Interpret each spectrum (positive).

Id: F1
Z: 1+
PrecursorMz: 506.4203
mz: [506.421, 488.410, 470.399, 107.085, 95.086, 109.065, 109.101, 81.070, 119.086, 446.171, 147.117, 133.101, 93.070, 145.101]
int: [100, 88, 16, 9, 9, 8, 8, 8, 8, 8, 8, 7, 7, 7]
assignment: ["precursor", "C31H54NO3+ loss of H2O", "C31H52NO2+ loss of 2 H2O", "C8H11+", "C7H11+", "C7H9O+", "C8H13+", "C6H9+", "C9H11+", null, "C11H15+", "C10H13+", "C7H9+", "C11H13+"]
-> Ion formula C31H56NO4+; adduct and structure open. Observed at 559 s.

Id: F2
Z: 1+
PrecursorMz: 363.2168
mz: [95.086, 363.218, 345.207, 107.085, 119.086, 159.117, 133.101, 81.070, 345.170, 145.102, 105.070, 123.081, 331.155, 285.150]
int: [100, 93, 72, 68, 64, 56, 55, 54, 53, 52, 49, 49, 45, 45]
assignment: ["C7H11+", "precursor", "C21H29O4+ loss of H2O", "C8H11+", "C9H11+", "C12H15+", "C10H13+", "C6H9+", null, "C11H13+", "C8H9+", "C8H11O+", null, null]
-> Ion formula C21H31O5+; adduct and structure open. Observed at 541 s.

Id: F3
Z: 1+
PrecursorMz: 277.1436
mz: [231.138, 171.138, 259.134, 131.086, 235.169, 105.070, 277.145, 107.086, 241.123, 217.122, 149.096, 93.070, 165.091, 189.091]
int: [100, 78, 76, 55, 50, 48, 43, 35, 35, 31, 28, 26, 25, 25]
assignment: ["C15H19O2+ loss of CH2O2", null, "C16H19O3+ loss of H2O", "C10H11+", null, "C8H9+", "precursor", "C8H11+", "C16H17O2+ loss of 2 H2O", "C14H17O2+ loss of C2H4O2", "C10H13O+", "C7H9+", "C10H13O2+", "C12H13O2+ loss of C4H8O2"]
-> Ion formula C16H21O4+; adduct and structure open. Observed at 553 s.

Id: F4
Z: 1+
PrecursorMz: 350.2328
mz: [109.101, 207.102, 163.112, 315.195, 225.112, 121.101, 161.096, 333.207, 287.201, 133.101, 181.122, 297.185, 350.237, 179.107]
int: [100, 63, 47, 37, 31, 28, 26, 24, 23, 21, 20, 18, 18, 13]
assignment: ["C8H13+", "C12H15O3+", "C11H15O+", "C20H27O3+ loss of H2O + NH3", "C12H17O4+", "C9H13+", "C11H13O+", "C20H29O4+ loss of NH3", "C19H27O2+ loss of CH5NO2", "C10H13+", "C11H17O2+", "C20H25O2+ loss of 2 H2O + NH3", null, "C11H15O2+"]
-> C20H32NO4+; most likely C20H28O4 as [M+NH4]+. No structure assigned. Observed at 560 s.

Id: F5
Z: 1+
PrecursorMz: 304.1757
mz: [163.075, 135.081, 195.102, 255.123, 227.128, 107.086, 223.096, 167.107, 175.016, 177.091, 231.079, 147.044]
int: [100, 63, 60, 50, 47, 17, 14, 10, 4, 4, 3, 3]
assignment: ["C10H11O2+", "C9H11O+", "C11H15O3+", "C13H19O5+ loss of CH7NO", "C12H19O4+ loss of C2H7NO2", "C8H11+", null, "C10H15O2+", null, null, null, null]
-> C14H26NO6+; most likely C14H22O6 as [M+NH4]+. No structure assigned. Observed at 540 s.

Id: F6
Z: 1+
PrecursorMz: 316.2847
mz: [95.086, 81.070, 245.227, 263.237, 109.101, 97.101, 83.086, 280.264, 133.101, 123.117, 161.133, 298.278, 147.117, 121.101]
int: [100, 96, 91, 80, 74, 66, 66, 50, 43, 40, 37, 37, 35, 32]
assignment: ["C7H11+", "C6H9+", "C18H29+ loss of H9NO3", "C18H31O+ loss of 2 H2O + NH3", "C8H13+", "C7H13+", "C6H11+", "C18H34NO+ loss of 2 H2O", "C10H13+", "C9H15+", "C12H17+", null, "C11H15+", "C9H13+"]
-> Ion formula C18H38NO3+; adduct and structure open. Observed at 568 s.

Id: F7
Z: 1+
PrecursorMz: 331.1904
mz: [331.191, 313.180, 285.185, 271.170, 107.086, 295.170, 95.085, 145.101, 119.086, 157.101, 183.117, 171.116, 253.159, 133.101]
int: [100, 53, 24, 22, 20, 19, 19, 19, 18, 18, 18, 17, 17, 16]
assignment: ["precursor", "C20H25O3+ loss of H2O", "C19H25O2+ loss of CH2O2", "C18H23O2+ loss of C2H4O2", "C8H11+", "C20H23O2+ loss of 2 H2O", "C7H11+", "C11H13+", "C9H11+", "C12H13+", "C14H15+", "C13H15+", "C18H21O+ loss of C2H6O3", "C10H13+"]
-> Ion formula C20H27O4+; adduct and structure open. Observed at 542 s.

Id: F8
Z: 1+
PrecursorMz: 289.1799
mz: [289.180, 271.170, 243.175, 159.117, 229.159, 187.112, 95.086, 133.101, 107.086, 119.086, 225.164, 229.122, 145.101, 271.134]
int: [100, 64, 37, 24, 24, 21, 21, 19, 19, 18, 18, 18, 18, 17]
assignment: ["precursor", "C18H23O2+ loss of H2O", "C17H23O+ loss of CH2O2", "C12H15+", "C16H21O+ loss of C2H4O2", "C13H15O+", "C7H11+", "C10H13+", "C8H11+", "C9H11+", "C17H21+ loss of CH2O2 + H2O", "C15H17O2+ loss of C3H8O", "C11H13+", null]
-> Ion formula C18H25O3+; adduct and structure open. Observed at 542 s.

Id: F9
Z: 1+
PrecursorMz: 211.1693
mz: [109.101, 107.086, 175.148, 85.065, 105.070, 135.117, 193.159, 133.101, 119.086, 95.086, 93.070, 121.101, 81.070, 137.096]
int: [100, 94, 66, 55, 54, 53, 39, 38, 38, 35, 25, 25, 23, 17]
assignment: ["C8H13+", "C8H11+", "C13H19+ loss of 2 H2O", "C5H9O+", "C8H9+", "C10H15+ loss of C3H8O2", "C13H21O+ loss of H2O", "C10H13+ loss of C3H10O2", null, "C7H11+", "C7H9+", "C9H13+ loss of C4H10O2", "C6H9+", "C9H13O+ loss of C4H10O"]
-> C13H23O2+; most likely C13H22O2 as [M+H]+. No structure assigned. Observed at 553 s.

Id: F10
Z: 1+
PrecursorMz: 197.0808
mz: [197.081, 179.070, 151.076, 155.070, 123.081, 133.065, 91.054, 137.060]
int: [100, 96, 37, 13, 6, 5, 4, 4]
assignment: ["precursor", "C10H11O3+ loss of H2O", "C9H11O2+ loss of CH2O2", "C8H11O3+ loss of C2H2O", "C8H11O+ loss of C2H2O3", "C9H9O+ loss of CH2O2 + H2O", "C7H7+", "C8H9O2+ loss of C2H4O2"]
-> Level 2: Xanthoxylin | C10H12O4 | [M+H]+ | COc1cc(O)c(C(C)=O)c(OC)c1. Observed at 539 s.

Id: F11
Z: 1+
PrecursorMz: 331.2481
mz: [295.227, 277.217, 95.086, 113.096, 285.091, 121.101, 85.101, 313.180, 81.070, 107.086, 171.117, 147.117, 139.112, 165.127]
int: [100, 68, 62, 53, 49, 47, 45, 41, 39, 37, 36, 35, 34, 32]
assignment: ["C18H31O3+ loss of 2 H2O", "C18H29O2+ loss of 3 H2O", "C7H11+", "C7H13O+", null, "C9H13+", "C6H13+", null, "C6H9+", "C8H11+", "C13H15+", "C11H15+", "C9H15O+", "C11H17O+"]
-> C18H35O5+; most likely C18H34O5 as [M+H]+. No structure assigned. Observed at 553 s.

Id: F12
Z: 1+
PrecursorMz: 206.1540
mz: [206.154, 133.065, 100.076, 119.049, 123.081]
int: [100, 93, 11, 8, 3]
assignment: ["precursor", "C9H9O+ loss of C4H11N", "C5H10NO+", "C8H7O+ loss of C5H13N", null]
-> C13H20NO+; most likely C13H19NO as [M+H]+. No structure assigned. Observed at 539 s.

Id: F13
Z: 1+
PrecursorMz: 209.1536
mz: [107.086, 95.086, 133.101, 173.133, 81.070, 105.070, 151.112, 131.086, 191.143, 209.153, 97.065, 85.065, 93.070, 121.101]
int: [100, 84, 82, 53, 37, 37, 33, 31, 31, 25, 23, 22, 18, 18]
assignment: ["C8H11+", "C7H11+", "C10H13+ loss of C3H8O2", "C13H17+ loss of 2 H2O", "C6H9+", "C8H9+", "C10H15O+ loss of C3H6O", "C10H11+ loss of C3H10O2", "C13H19O+ loss of H2O", "precursor", "C6H9O+", "C5H9O+", "C7H9+", "C9H13+ loss of C4H8O2"]
-> Ion formula C13H21O2+; adduct and structure open. Observed at 543 s.

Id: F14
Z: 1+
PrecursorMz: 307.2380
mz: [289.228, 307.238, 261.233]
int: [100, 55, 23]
assignment: ["C18H29N2O+ loss of H2O", "precursor", "C17H29N2+ loss of CH2O2"]
-> Ion formula C18H31N2O2+; adduct and structure open. Observed at 541 s.

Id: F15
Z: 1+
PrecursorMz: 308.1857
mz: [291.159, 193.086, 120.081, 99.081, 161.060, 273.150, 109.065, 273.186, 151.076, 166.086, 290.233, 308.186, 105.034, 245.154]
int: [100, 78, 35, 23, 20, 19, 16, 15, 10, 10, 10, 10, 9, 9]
assignment: ["C17H23O4+ loss of NH3", "C11H13O3+", null, "C6H11O+", "C10H9O2+", null, "C7H9O+", null, "C9H11O2+", "C9H12NO2+", null, "precursor", "C7H5O+", "C16H21O2+ loss of CH5NO2"]
-> Ion formula C17H26NO4+; adduct and structure open. Observed at 545 s.

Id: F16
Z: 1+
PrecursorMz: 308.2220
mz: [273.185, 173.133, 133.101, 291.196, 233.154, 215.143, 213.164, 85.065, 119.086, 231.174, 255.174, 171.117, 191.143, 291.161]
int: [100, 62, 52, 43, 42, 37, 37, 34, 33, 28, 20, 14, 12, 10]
assignment: ["C18H25O2+ loss of H2O + NH3", "C13H17+", "C10H13+", "C18H27O3+ loss of NH3", "C15H21O2+ loss of C3H9NO", "C15H19O+ loss of C3H11NO2", "C16H21+ loss of C2H9NO3", "C5H9O+", "C9H11+", "C16H23O+ loss of C2H7NO2", "C18H23O+ loss of 2 H2O + NH3", null, "C13H19O+", null]
-> Ion formula C18H30NO3+; adduct and structure open. Observed at 567 s.

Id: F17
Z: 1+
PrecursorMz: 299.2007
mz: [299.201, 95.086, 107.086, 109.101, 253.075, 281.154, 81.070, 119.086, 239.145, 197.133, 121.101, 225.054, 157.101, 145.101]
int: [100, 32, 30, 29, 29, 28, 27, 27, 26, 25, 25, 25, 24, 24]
assignment: ["precursor", "C7H11+", "C8H11+", "C8H13+", null, null, "C6H9+", "C9H11+", null, "C15H17+", "C9H13+", null, "C12H13+", "C11H13+"]
-> Ion formula C20H27O2+; adduct and structure open. Observed at 556 s.
Structure candidates, most likely first: 9% hydroxyretinoate, CC(C=CC1=C(C)C(O)CCC1(C)C)=CC=CC(C)=CC(=O)O as [M+H-H2O]+; 4% Norethindrone, C#CC1(O)CCC2C3CCC4=CC(=O)CCC4C3CCC21C as [M+H]+; 87% other

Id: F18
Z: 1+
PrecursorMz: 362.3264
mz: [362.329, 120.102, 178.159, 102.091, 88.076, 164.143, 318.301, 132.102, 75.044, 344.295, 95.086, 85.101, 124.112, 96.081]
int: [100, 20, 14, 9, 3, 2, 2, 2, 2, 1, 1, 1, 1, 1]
assignment: ["precursor", "C5H14NO2+", "C12H20N+", "C5H12NO+", "C4H10NO+", "C11H18N+", "C18H40NO3+ loss of C2H4O", "C6H14NO2+", "C3H7O2+", null, "C7H11+", null, null, null]
-> Ion formula C20H44NO4+; adduct and structure open. Observed at 558 s.

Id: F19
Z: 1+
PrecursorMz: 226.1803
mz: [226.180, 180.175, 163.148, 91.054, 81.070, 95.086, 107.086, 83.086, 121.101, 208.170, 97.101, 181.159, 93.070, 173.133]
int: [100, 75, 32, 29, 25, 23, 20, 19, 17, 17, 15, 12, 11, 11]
assignment: ["precursor", "C12H22N+ loss of CH2O2", "C12H19+ loss of CH5NO2", "C7H7+", "C6H9+", "C7H11+", "C8H11+", "C6H11+", "C9H13+", "C13H22NO+ loss of H2O", "C7H13+", "C12H21O+ loss of CH3NO", "C7H9+", "C13H17+ loss of 2 H2O + NH3"]
-> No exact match. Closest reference: Brassylic acid, O=C(O)CCCCCCCCCCCC(=O)O ([M+H-H2O]+ 227.1642), shifted by -0.9840 (+HN -O). That gives C13H24NO2+. The link is tentative. Observed at 550 s.

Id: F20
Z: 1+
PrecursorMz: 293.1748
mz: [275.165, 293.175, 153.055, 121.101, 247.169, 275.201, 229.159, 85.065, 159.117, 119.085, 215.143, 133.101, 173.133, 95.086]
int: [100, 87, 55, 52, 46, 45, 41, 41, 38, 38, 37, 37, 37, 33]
assignment: ["C17H23O3+ loss of H2O", "precursor", "C8H9O3+", "C9H13+", "C16H23O2+ loss of CH2O2", null, "C16H21O+ loss of CH2O2 + H2O", "C5H9O+", "C12H15+", "C9H11+", "C15H19O+ loss of C2H6O3", "C10H13+", "C13H17+", "C7H11+"]
-> Ion formula C17H25O4+; adduct and structure open. Observed at 544 s.

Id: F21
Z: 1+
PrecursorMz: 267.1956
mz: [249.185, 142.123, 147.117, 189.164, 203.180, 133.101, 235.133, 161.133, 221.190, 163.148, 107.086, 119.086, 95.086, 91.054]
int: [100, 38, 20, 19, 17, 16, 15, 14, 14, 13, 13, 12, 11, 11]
assignment: ["C16H25O2+ loss of H2O", null, "C11H15+", "C14H21+ loss of C2H6O3", "C15H23+ loss of CH2O2 + H2O", "C10H13+", null, "C12H17+", "C15H25O+ loss of CH2O2", "C12H19+", "C8H11+", "C9H11+", "C7H11+", "C7H7+"]
-> C16H27O3+; most likely C16H26O3 as [M+H]+. No structure assigned. Observed at 549 s.

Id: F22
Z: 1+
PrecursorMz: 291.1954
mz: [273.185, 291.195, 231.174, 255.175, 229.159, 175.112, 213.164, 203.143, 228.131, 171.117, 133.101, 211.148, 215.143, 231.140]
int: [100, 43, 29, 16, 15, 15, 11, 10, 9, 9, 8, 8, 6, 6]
assignment: ["C18H25O2+ loss of H2O", "precursor", "C16H23O+ loss of C2H4O2", "C18H23O+ loss of 2 H2O", "C16H21O+ loss of C2H6O2", "C12H15O+", "C16H21+ loss of C2H6O3", "C14H19O+ loss of C4H8O2", null, "C13H15+", "C10H13+", "C16H19+ loss of C2H8O3", "C15H19O+ loss of C3H8O2", null]
-> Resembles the [M+H]+ spectrum of androstanedione (CC12CCC3C(CCC4CC(=O)CCC43C)C1CCC2=O, m/z 289.2162); the precursor differs by +O -CH2. Likely C18H26O3, observed as [M+H]+. Treat the relationship as a lead only. Observed at 556 s.

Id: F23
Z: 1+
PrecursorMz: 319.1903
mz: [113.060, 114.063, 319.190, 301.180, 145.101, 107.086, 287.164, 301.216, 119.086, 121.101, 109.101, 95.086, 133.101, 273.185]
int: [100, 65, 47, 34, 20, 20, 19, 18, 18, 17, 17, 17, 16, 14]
assignment: ["C6H9O2+", null, "precursor", "C19H25O3+ loss of H2O", "C11H13+", "C8H11+", "C18H23O3+ loss of CH4O", null, "C9H11+", "C9H13+", "C8H13+", "C7H11+", "C10H13+", "C18H25O2+ loss of CH2O2"]
-> Ion formula C19H27O4+; adduct and structure open. Observed at 562 s.

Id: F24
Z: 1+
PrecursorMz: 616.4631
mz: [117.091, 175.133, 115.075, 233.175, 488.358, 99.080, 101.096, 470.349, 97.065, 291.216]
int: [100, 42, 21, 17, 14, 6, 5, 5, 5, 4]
assignment: ["C6H13O2+", "C9H19O3+", "C6H11O2+", "C12H25O4+", null, "C6H11O+", "C6H13O+", null, "C6H9O+", null]
-> [M+NH4]+ of C30H62O11: PPG (10), CC(O)COC(C)COC(C)COC(C)COC(C)COC(C)COC(C)COC(C)COC(C)COC(C)CO, or an isomer much like it. Class: Organooxygen compounds. Observed at 558 s.
Structure candidates for C30H62O11 [M+NH4]+, most likely first: 47% PPG (10), CC(O)COC(C)COC(C)COC(C)COC(C)COC(C)COC(C)COC(C)COC(C)COC(C)CO; 10% CC(O)COC(C)COC(C)COC(C)COC(C)COCC(C)OCC(C)OCC(C)OCC(C)OCC(C)O; 43% other

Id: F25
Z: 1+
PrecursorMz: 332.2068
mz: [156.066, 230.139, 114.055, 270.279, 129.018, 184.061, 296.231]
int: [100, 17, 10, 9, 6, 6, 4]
assignment: ["C7H10NO3+", "C11H20NO4+", "C5H8NO2+", null, "C5H5O4+", null, null]
-> C16H30NO6+; most likely C16H29NO6 as [M+H]+. No structure assigned. Observed at 551 s.

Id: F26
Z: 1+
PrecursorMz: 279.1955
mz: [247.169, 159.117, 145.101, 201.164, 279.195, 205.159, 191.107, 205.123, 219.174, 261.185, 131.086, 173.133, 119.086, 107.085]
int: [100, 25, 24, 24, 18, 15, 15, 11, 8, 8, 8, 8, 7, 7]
assignment: ["C16H23O2+ loss of CH4O", "C12H15+", "C11H13+", "C15H21+ loss of C2H6O3", "precursor", "C14H21O+ loss of C3H6O2", "C12H15O2+ loss of C5H12O", "C13H17O2+ loss of C4H10O", "C15H23O+ loss of C2H4O2", "C17H25O2+ loss of H2O", "C10H11+", "C13H17+", "C9H11+", "C8H11+"]
-> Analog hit: Methyl jasmonate | CCC=CCC1C(=O)CCC1CC(=O)OC | [M+H]+ | delta +54.0470 | +C4H6. Formula C17H26O3, [M+H]+. The link is tentative. Observed at 558 s.

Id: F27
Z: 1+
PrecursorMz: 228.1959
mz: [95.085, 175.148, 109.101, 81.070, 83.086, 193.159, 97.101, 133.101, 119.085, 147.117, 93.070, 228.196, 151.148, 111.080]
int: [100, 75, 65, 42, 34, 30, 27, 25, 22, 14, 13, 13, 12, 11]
assignment: ["C7H11+", "C13H19+ loss of 2 H2O + NH3", "C8H13+", "C6H9+", "C6H11+", "C13H21O+ loss of H2O + NH3", "C7H13+", "C10H13+ loss of C3H13NO2", "C9H11+", "C11H15+ loss of C2H11NO2", "C7H9+", "precursor", "C11H19+ loss of C2H7NO2", "C7H11O+"]
-> Ion formula C13H26NO2+; adduct and structure open. Class: Fatty Acyls. Observed at 564 s.

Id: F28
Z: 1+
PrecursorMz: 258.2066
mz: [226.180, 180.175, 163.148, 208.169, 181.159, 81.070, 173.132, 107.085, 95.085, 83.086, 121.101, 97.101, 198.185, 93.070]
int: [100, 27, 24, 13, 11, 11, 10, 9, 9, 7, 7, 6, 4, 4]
assignment: ["C13H24NO2+ loss of CH4O", "C12H22N+ loss of C2H6O3", "C12H19+ loss of C2H9NO3", "C13H22NO+ loss of CH6O2", "C12H21O+ loss of C2H7NO2", "C6H9+", "C13H17+ loss of CH11NO3", "C8H11+", "C7H11+", "C6H11+", "C9H13+", "C7H13+", "C12H24NO+ loss of C2H4O2", "C7H9+"]
-> C14H28NO3+; most likely C14H27NO3 as [M+H]+. No structure assigned. Observed at 550 s.
Structure candidates for C14H27NO3 [M+H]+, most likely first: 9% COC(=O)CCCCCCCCCCCC(N)=O (in silico); 3% 14-amino-14-oxotetradecanoic acid, NC(=O)CCCCCCCCCCCCC(=O)O (in silico); 88% other

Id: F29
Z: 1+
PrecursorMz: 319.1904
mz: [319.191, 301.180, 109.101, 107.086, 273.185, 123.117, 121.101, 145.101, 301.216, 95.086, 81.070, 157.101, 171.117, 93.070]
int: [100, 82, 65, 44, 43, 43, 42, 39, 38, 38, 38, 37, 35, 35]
assignment: ["precursor", "C19H25O3+ loss of H2O", "C8H13+", "C8H11+", "C18H25O2+ loss of CH2O2", "C9H15+", "C9H13+", "C11H13+", null, "C7H11+", "C6H9+", "C12H13+", "C13H15+", "C7H9+"]
-> Ion formula C19H27O4+; adduct and structure open. Observed at 541 s.

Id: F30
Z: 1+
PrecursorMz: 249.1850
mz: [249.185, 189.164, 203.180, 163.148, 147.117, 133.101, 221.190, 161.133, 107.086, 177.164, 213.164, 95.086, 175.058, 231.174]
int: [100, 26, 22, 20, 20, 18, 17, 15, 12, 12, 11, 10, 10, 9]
assignment: ["precursor", "C14H21+ loss of C2H4O2", "C15H23+ loss of CH2O2", "C12H19+ loss of C4H6O2", "C11H15+", "C10H13+", "C15H25O+ loss of CO", "C12H17+ loss of C4H8O2", "C8H11+", "C13H21+ loss of C3H4O2", "C16H21+ loss of 2 H2O", "C7H11+", null, "C16H23O+ loss of H2O"]
-> Ion formula C16H25O2+; adduct and structure open. Observed at 547 s.

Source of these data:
Source given for the study: environmental samples
MS platform: Q Exactive
Preparation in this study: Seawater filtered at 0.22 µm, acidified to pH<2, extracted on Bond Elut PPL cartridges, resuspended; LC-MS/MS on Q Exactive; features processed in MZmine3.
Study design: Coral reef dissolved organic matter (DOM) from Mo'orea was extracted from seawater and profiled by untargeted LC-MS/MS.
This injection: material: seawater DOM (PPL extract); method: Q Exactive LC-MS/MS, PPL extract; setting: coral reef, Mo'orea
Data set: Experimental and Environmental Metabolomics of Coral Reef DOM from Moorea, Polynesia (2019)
